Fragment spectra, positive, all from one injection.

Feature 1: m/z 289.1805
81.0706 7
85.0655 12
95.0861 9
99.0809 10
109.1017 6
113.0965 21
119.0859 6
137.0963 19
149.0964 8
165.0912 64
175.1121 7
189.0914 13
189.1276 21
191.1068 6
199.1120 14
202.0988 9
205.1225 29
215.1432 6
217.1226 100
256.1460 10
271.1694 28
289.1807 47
Ion formula C18H25O3+; adduct and structure open. Estimated probability 0.99. Eluted at 454 s.
Assigned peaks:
  81.0706: C6H9+
  85.0655: C5H9O+
  95.0861: C7H11+
  99.0809: C6H11O+
  109.1017: C8H13+
  113.0965: C7H13O+
  119.0859: C9H11+
  137.0963: C9H13O+
  149.0964: C10H13O+
  165.0912: C10H13O2+
  175.1121: C12H15O+
  189.0914: C12H13O2+
  189.1276: C13H17O+
  191.1068: C12H15O2+
  199.1120: C14H15O+
  205.1225: C13H17O2+
  215.1432: C15H19O+
  217.1226: C14H17O2+
  256.1460: C17H20O2+•
  271.1694: C18H23O2+
  289.1807: C18H25O3+ precursor

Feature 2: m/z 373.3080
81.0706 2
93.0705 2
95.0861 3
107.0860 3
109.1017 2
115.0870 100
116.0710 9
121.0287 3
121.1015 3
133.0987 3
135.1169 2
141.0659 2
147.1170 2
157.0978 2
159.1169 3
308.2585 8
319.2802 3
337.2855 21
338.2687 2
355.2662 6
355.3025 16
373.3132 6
C20H41N2O4+; most likely C20H40N2O4 as [M+H]+. No structure assigned. Likely class: Carboxylic acids and derivatives. Estimated probability 0.97. Eluted at 461 s.
Assigned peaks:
  115.0870: C5H11N2O+
  116.0710: C5H10NO2+
  308.2585: C19H34NO2+
  337.2855: C20H37N2O2+

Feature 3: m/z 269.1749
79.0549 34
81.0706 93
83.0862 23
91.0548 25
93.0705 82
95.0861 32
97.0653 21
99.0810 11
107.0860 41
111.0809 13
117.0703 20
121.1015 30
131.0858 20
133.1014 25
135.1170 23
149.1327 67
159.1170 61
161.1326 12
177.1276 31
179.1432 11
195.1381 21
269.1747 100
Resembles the [M+H]+ spectrum of 1,4-dioxacyclohexadecane-5,16-dione (O=C1CCCCCCCCCCC(=O)OCCO1, m/z 257.1747); the precursor differs by +C. (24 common, 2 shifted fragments) That gives C15H24O4 ([M+H]+). The scaffold is a hypothesis. Eluted at 468 s.
Assigned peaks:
  79.0549: C6H7+
  81.0706: C6H9+
  83.0862: C6H11+
  91.0548: C7H7+
  93.0705: C7H9+
  95.0861: C7H11+
  97.0653: C6H9O+
  107.0860: C8H11+
  111.0809: C7H11O+
  117.0703: C9H9+
  121.1015: C9H13+
  131.0858: C10H11+
  133.1014: C10H13+
  135.1170: C10H15+
  149.1327: C11H17+
  159.1170: C12H15+
  161.1326: C12H17+
  177.1276: C12H17O+
  179.1432: C12H19O+
  195.1381: C12H19O2+
  269.1747: C15H25O4+ precursor

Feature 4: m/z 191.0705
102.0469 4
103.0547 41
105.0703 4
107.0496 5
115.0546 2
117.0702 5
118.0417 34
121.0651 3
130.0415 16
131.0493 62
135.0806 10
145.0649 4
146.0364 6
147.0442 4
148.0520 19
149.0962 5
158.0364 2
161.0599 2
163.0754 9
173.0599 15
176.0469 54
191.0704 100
Ion formula C11H11O3+; adduct and structure open. Estimated probability 1.00. Eluted at 469 s.
Assigned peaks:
  103.0547: C8H7+
  105.0703: C8H9+
  107.0496: C7H7O+
  117.0702: C9H9+
  118.0417: C8H6O+•
  121.0651: C8H9O+
  130.0415: C9H6O+•
  131.0493: C9H7O+
  135.0806: C9H11O+
  145.0649: C10H9O+
  147.0442: C9H7O2+
  148.0520: C9H8O2+•
  163.0754: C10H11O2+
  173.0599: C11H9O2+
  176.0469: C10H8O3+•
  191.0704: C11H11O3+ precursor

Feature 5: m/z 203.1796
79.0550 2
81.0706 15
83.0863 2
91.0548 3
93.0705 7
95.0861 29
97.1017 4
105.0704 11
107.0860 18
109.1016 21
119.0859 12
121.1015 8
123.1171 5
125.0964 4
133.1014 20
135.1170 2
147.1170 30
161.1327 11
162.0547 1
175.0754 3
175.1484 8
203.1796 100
Ion formula C15H23+; adduct and structure open. Estimated probability 1.00. Eluted at 474 s.
Assigned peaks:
  79.0550: C6H7+
  81.0706: C6H9+
  83.0863: C6H11+
  91.0548: C7H7+
  93.0705: C7H9+
  95.0861: C7H11+
  97.1017: C7H13+
  105.0704: C8H9+
  107.0860: C8H11+
  109.1016: C8H13+
  119.0859: C9H11+
  121.1015: C9H13+
  123.1171: C9H15+
  133.1014: C10H13+
  135.1170: C10H15+
  147.1170: C11H15+
  161.1327: C12H17+
  175.1484: C13H19+
  203.1796: C15H23+ precursor

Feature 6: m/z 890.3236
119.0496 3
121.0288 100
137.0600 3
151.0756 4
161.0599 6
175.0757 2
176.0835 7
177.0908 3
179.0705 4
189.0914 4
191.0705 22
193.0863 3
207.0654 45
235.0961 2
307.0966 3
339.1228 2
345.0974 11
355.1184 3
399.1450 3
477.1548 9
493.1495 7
C46H52NO17+; most likely C46H48O17 as [M+NH4]+. No structure assigned. Estimated probability 0.96. Eluted at 475 s.
Assigned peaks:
  121.0288: C7H5O2+
  161.0599: C10H9O2+
  191.0705: C11H11O3+
  207.0654: C11H11O4+
  345.0974: C18H17O7+
  477.1548: C27H25O8+
  493.1495: C27H25O9+

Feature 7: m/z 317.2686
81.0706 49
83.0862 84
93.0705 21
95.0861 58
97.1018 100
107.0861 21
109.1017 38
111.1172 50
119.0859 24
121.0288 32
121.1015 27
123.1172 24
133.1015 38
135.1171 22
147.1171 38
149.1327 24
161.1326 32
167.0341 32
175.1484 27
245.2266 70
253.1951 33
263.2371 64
C18H37O4+; most likely C18H36O4 as [M+H]+. No structure assigned. Estimated probability 0.99. Eluted at 482 s.
Assigned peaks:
  81.0706: C6H9+
  83.0862: C6H11+
  93.0705: C7H9+
  95.0861: C7H11+
  97.1018: C7H13+
  107.0861: C8H11+
  109.1017: C8H13+
  111.1172: C8H15+
  119.0859: C9H11+
  121.1015: C9H13+
  123.1172: C9H15+
  133.1015: C10H13+
  135.1171: C10H15+
  147.1171: C11H15+
  149.1327: C11H17+
  161.1326: C12H17+
  245.2266: C18H29+
  263.2371: C18H31O+

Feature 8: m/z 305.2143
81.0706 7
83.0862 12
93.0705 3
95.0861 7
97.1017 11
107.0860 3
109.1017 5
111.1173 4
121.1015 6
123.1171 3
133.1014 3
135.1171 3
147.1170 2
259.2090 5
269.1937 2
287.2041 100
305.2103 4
C16H33O3S+; most likely C16H32O3S as [M+H]+. No structure assigned. Estimated probability 0.94. Eluted at 482 s.
Assigned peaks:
  81.0706: C6H9+
  83.0862: C6H11+
  95.0861: C7H11+
  97.1017: C7H13+
  109.1017: C8H13+
  121.1015: C9H13+
  259.2090: C15H31OS+
  287.2041: C16H31O2S+

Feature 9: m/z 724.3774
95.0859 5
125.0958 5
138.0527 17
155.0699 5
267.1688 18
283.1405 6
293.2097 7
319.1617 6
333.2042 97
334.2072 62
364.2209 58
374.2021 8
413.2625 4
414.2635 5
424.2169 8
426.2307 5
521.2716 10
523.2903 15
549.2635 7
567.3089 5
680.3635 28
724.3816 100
Ion C41H48F2N7O3+; neutral C41H47F2N7O3, RDBE 21; structure open. Eluted at 484 s.
Assigned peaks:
  95.0859: C7H11+
  267.1688: C12H21N5O2+•
  680.3635: C40H46F2N6O2+•
  724.3816: C41H48F2N7O3+ precursor

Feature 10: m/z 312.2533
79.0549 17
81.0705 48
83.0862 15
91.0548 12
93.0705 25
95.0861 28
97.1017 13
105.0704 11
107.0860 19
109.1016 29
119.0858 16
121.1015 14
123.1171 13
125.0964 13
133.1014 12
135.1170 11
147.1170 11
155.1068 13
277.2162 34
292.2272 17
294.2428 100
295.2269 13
Ion formula C18H34NO3+; adduct and structure open. Estimated probability 0.96. Eluted at 490 s.
Assigned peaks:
  79.0549: C6H7+
  81.0705: C6H9+
  83.0862: C6H11+
  91.0548: C7H7+
  93.0705: C7H9+
  95.0861: C7H11+
  97.1017: C7H13+
  105.0704: C8H9+
  107.0860: C8H11+
  109.1016: C8H13+
  119.0858: C9H11+
  121.1015: C9H13+
  123.1171: C9H15+
  125.0964: C8H13O+
  133.1014: C10H13+
  135.1170: C10H15+
  147.1170: C11H15+
  155.1068: C9H15O2+
  277.2162: C18H29O2+
  294.2428: C18H32NO2+
  295.2269: C18H31O3+

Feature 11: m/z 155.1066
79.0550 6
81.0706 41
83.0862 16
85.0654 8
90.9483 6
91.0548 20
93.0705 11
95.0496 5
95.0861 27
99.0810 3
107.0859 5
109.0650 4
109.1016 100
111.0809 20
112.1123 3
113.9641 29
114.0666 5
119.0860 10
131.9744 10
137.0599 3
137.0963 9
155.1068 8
Ion formula C9H15O2+; adduct and structure open. Estimated probability 1.00. Eluted at 491 s.
Assigned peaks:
  79.0550: C6H7+
  81.0706: C6H9+
  83.0862: C6H11+
  85.0654: C5H9O+
  91.0548: C7H7+
  93.0705: C7H9+
  95.0496: C6H7O+
  95.0861: C7H11+
  107.0859: C8H11+
  109.0650: C7H9O+
  109.1016: C8H13+
  111.0809: C7H11O+
  119.0860: C9H11+
  137.0963: C9H13O+
  155.1068: C9H15O2+ precursor

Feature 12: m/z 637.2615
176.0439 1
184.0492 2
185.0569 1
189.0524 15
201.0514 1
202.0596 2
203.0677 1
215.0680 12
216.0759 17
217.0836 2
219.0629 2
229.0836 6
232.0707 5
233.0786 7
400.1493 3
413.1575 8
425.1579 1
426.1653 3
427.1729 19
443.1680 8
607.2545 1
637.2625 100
C33H42NaO11+; most likely C33H42O11 as [M+Na]+. No structure assigned. Estimated probability 0.96. Eluted at 492 s.
Assigned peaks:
  184.0492: C10H9NaO2+•
  185.0569: C10H10NaO2+
  189.0524: C9H10NaO3+
  203.0677: C10H12NaO3+
  215.0680: C11H12NaO3+
  216.0759: C11H13NaO3+•
  217.0836: C11H14NaO3+
  219.0629: C10H12NaO4+
  229.0836: C12H14NaO3+
  232.0707: C11H13NaO4+•
  233.0786: C11H14NaO4+
  400.1493: C20H25NaO7+•
  413.1575: C21H26NaO7+
  425.1579: C22H26NaO7+
  426.1653: C22H27NaO7+•
  427.1729: C22H28NaO7+
  443.1680: C22H28NaO8+
  607.2545: C32H40NaO10+
  637.2625: C33H42NaO11+ precursor

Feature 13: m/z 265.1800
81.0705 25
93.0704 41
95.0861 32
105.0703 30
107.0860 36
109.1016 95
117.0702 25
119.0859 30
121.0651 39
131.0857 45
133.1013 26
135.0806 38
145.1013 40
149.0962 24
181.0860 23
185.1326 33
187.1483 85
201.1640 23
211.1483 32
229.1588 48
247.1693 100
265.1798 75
Ion formula C16H25O3+; adduct and structure open. Estimated probability 1.00. Eluted at 492 s.
Assigned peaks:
  81.0705: C6H9+
  93.0704: C7H9+
  95.0861: C7H11+
  105.0703: C8H9+
  107.0860: C8H11+
  109.1016: C8H13+
  117.0702: C9H9+
  119.0859: C9H11+
  121.0651: C8H9O+
  131.0857: C10H11+
  133.1013: C10H13+
  135.0806: C9H11O+
  145.1013: C11H13+
  149.0962: C10H13O+
  181.0860: C10H13O3+
  185.1326: C14H17+
  187.1483: C14H19+
  201.1640: C15H21+
  211.1483: C16H19+
  229.1588: C16H21O+
  247.1693: C16H23O2+
  265.1798: C16H25O3+ precursor

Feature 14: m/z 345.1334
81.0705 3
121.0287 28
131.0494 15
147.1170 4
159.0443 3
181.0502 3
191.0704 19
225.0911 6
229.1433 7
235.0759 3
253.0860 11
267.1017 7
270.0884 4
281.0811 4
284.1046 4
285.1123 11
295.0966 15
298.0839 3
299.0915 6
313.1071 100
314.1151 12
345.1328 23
Ion formula C19H21O6+; adduct and structure open. Estimated probability 0.99. Eluted at 493 s.
Assigned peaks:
  121.0287: C7H5O2+
  131.0494: C9H7O+
  147.1170: C11H15+
  191.0704: C11H11O3+
  225.0911: C15H13O2+
  253.0860: C16H13O3+
  267.1017: C17H15O3+
  281.0811: C17H13O4+
  285.1123: C17H17O4+
  295.0966: C18H15O4+
  299.0915: C17H15O5+
  313.1071: C18H17O5+
  314.1151: C18H18O5+•
  345.1328: C19H21O6+ precursor

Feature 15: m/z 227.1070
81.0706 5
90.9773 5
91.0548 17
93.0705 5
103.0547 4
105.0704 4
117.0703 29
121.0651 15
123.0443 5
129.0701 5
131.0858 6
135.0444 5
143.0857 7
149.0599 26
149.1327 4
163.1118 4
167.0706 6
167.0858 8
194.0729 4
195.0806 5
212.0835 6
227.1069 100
Ion formula C15H15O2+; adduct and structure open. Estimated probability 1.00. Eluted at 498 s.
Assigned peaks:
  81.0706: C6H9+
  91.0548: C7H7+
  93.0705: C7H9+
  103.0547: C8H7+
  105.0704: C8H9+
  117.0703: C9H9+
  121.0651: C8H9O+
  123.0443: C7H7O2+
  129.0701: C10H9+
  131.0858: C10H11+
  135.0444: C8H7O2+
  143.0857: C11H11+
  149.0599: C9H9O2+
  167.0858: C13H11+
  194.0729: C14H10O+•
  195.0806: C14H11O+
  212.0835: C14H12O2+•
  227.1069: C15H15O2+ precursor

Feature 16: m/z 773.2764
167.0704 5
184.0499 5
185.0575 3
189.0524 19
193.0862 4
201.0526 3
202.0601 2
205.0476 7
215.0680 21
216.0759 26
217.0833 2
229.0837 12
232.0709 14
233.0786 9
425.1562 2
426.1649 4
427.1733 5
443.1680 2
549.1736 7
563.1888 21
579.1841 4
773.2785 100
C40H46NaO14+; most likely C40H46O14 as [M+Na]+. No structure assigned. Estimated probability 0.91. Eluted at 505 s.
Assigned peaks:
  167.0704: C9H11O3+
  184.0499: C10H9NaO2+•
  185.0575: C10H10NaO2+
  189.0524: C9H10NaO3+
  193.0862: C11H13O3+
  201.0526: C10H10NaO3+
  205.0476: C9H10NaO4+
  215.0680: C11H12NaO3+
  216.0759: C11H13NaO3+•
  217.0833: C11H14NaO3+
  229.0837: C12H14NaO3+
  232.0709: C11H13NaO4+•
  233.0786: C11H14NaO4+
  426.1649: C22H27NaO7+•
  427.1733: C22H28NaO7+
  443.1680: C22H28NaO8+
  549.1736: C28H30NaO10+
  563.1888: C29H32NaO10+
  579.1841: C29H32NaO11+
  773.2785: C40H46NaO14+ precursor

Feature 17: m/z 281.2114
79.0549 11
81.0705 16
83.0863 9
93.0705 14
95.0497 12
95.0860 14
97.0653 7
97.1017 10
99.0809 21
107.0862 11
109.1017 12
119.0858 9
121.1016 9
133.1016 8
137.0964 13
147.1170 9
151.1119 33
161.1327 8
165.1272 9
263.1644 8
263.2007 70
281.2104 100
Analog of 8-[3-oxo-2-[(E)-pent-2-enyl]cyclopenten-1-yl]octanoic acid (CCC=CCC1=C(CCCCCCCC(=O)O)CCC1=O); mass difference -12.0000, -C. (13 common, 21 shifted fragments) That gives C17H28O3 ([M+H]+). Treat the relationship as a lead only. Eluted at 510 s.
Assigned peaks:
  79.0549: C6H7+
  81.0705: C6H9+
  83.0863: C6H11+
  93.0705: C7H9+
  95.0497: C6H7O+
  95.0860: C7H11+
  97.0653: C6H9O+
  97.1017: C7H13+
  107.0862: C8H11+
  109.1017: C8H13+
  119.0858: C9H11+
  121.1016: C9H13+
  133.1016: C10H13+
  137.0964: C9H13O+
  147.1170: C11H15+
  151.1119: C10H15O+
  161.1327: C12H17+
  165.1272: C11H17O+
  263.2007: C17H27O2+
  281.2104: C17H29O3+ precursor

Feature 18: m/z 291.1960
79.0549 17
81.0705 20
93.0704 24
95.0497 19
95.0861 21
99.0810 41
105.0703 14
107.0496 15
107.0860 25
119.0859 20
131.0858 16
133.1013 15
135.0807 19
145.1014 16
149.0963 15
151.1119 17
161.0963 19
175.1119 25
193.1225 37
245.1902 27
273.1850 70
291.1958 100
Ion formula C18H27O3+; adduct and structure open. Estimated probability 0.99. Eluted at 515 s.
Assigned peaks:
  79.0549: C6H7+
  81.0705: C6H9+
  93.0704: C7H9+
  95.0497: C6H7O+
  95.0861: C7H11+
  99.0810: C6H11O+
  105.0703: C8H9+
  107.0496: C7H7O+
  107.0860: C8H11+
  119.0859: C9H11+
  131.0858: C10H11+
  133.1013: C10H13+
  135.0807: C9H11O+
  145.1014: C11H13+
  149.0963: C10H13O+
  151.1119: C10H15O+
  161.0963: C11H13O+
  175.1119: C12H15O+
  193.1225: C12H17O2+
  245.1902: C17H25O+
  273.1850: C18H25O2+
  291.1958: C18H27O3+ precursor

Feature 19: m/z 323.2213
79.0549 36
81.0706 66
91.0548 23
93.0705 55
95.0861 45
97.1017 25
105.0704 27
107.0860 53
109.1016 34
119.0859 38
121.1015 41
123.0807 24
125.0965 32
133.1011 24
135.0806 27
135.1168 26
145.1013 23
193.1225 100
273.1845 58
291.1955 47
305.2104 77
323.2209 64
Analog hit: FA 18:2;O3 | [M+H-2H2O]+ | delta +30.0106 | +CH2O. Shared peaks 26, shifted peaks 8. That gives C19H31O4+. The link is tentative. Eluted at 516 s.
Assigned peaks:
  79.0549: C6H7+
  81.0706: C6H9+
  91.0548: C7H7+
  93.0705: C7H9+
  95.0861: C7H11+
  97.1017: C7H13+
  105.0704: C8H9+
  107.0860: C8H11+
  109.1016: C8H13+
  119.0859: C9H11+
  121.1015: C9H13+
  123.0807: C8H11O+
  125.0965: C8H13O+
  133.1011: C10H13+
  135.0806: C9H11O+
  135.1168: C10H15+
  145.1013: C11H13+
  193.1225: C12H17O2+
  305.2104: C19H29O3+
  323.2209: C19H31O4+ precursor

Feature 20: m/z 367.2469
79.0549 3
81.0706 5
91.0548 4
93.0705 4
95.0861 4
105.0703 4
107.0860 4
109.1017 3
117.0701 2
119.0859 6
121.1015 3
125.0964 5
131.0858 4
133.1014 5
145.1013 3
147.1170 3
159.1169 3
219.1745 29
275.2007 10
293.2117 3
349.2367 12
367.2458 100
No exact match. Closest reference: FA 18:2;O3 ([M+H-H2O]+ 311.2217), shifted by +56.0262 (+C3H4O). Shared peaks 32, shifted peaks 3. That gives C21H35O5+. Treat the relationship as a lead only. Eluted at 516 s.
Assigned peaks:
  79.0549: C6H7+
  81.0706: C6H9+
  91.0548: C7H7+
  93.0705: C7H9+
  95.0861: C7H11+
  105.0703: C8H9+
  107.0860: C8H11+
  109.1017: C8H13+
  117.0701: C9H9+
  119.0859: C9H11+
  121.1015: C9H13+
  125.0964: C8H13O+
  131.0858: C10H11+
  133.1014: C10H13+
  145.1013: C11H13+
  147.1170: C11H15+
  159.1169: C12H15+
  275.2007: C18H27O2+
  293.2117: C18H29O3+
  349.2367: C21H33O4+
  367.2458: C21H35O5+ precursor

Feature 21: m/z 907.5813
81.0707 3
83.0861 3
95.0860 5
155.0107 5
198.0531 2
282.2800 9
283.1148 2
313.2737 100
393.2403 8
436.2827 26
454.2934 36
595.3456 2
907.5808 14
Ion formula C42H89N2O14P2+; adduct and structure open. Likely class: Glycerophospholipids. Estimated probability 0.99. Eluted at 551 s.
Assigned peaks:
  95.0860: C7H11+
  155.0107: C3H8O5P+
  282.2800: C18H36NO+
  313.2737: C19H37O3+
  436.2827: C21H43NO6P+
  454.2934: C21H45NO7P+
  907.5808: C42H89N2O14P2+ precursor

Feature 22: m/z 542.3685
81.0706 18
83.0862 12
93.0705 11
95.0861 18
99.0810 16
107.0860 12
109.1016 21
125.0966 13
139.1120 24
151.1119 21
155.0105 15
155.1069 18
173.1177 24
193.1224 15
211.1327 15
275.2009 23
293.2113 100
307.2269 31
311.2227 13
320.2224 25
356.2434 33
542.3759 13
Ion formula C29H52NO8+; adduct and structure open. Estimated probability 0.92. Eluted at 557 s.
Assigned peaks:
  81.0706: C6H9+
  83.0862: C6H11+
  93.0705: C7H9+
  95.0861: C7H11+
  99.0810: C6H11O+
  107.0860: C8H11+
  109.1016: C8H13+
  125.0966: C8H13O+
  139.1120: C9H15O+
  151.1119: C10H15O+
  155.1069: C9H15O2+
  173.1177: C9H17O3+
  193.1224: C12H17O2+
  211.1327: C12H19O3+
  275.2009: C18H27O2+
  293.2113: C18H29O3+
  307.2269: C19H31O3+
  311.2227: C18H31O4+
  320.2224: C19H30NO3+
  356.2434: C19H34NO5+
  542.3759: C29H52NO8+ precursor

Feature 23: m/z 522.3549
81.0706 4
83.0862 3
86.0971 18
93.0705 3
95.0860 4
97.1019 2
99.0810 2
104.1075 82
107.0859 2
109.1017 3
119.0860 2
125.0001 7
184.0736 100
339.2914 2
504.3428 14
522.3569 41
Lipid: LPC 18:1 (C26H52NO7P, [M+H]+). Double-bond position and branching are not determined. Eluted at 561 s.
Assigned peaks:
  81.0706: C6H9+
  86.0971: C5H12N+
  104.1075: C5H14NO+
  125.0001: C2H6O4P+
  184.0736: C5H15NO4P+
  522.3569: C26H53NO7P+ precursor

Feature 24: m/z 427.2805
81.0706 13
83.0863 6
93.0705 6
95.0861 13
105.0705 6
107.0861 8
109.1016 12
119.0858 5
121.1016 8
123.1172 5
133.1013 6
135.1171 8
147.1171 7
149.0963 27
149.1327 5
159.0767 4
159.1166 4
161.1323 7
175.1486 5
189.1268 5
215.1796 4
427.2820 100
Tentative composition C25H40NaO4+. Estimated probability 0.78. Eluted at 562 s.
Assigned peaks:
  81.0706: C6H9+
  83.0863: C6H11+
  93.0705: C7H9+
  95.0861: C7H11+
  105.0705: C8H9+
  107.0861: C8H11+
  109.1016: C8H13+
  119.0858: C9H11+
  121.1016: C9H13+
  123.1172: C9H15+
  133.1013: C10H13+
  135.1171: C10H15+
  147.1171: C11H15+
  149.0963: C10H13O+
  149.1327: C11H17+
  159.1166: C12H15+
  161.1323: C12H17+
  175.1486: C13H19+
  215.1796: C16H23+
  427.2820: C25H40NaO4+ precursor

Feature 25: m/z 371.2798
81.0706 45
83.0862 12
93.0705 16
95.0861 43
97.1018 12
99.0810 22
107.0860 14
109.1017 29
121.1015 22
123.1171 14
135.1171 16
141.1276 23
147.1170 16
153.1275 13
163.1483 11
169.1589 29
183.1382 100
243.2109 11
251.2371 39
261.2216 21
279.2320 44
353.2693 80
C21H39O5+; most likely C21H38O5 as [M+H]+. No structure assigned. Estimated probability 0.85. Eluted at 563 s.
Assigned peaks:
  81.0706: C6H9+
  83.0862: C6H11+
  93.0705: C7H9+
  95.0861: C7H11+
  97.1018: C7H13+
  99.0810: C6H11O+
  107.0860: C8H11+
  109.1017: C8H13+
  121.1015: C9H13+
  123.1171: C9H15+
  135.1171: C10H15+
  141.1276: C9H17O+
  147.1170: C11H15+
  153.1275: C10H17O+
  163.1483: C12H19+
  169.1589: C11H21O+
  183.1382: C11H19O2+
  243.2109: C18H27+
  251.2371: C17H31O+
  261.2216: C18H29O+
  279.2320: C18H31O2+
  353.2693: C21H37O4+

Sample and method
Source: Mus musculus
Mass spectrometer: Q Exactive
Study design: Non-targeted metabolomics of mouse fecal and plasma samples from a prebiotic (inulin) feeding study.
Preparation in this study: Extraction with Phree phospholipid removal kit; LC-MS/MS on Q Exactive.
This injection: extract: Phree phospholipid removal kit; treatment: inulin prebiotic
Project: Plasma and Fecal Samples
MassIVE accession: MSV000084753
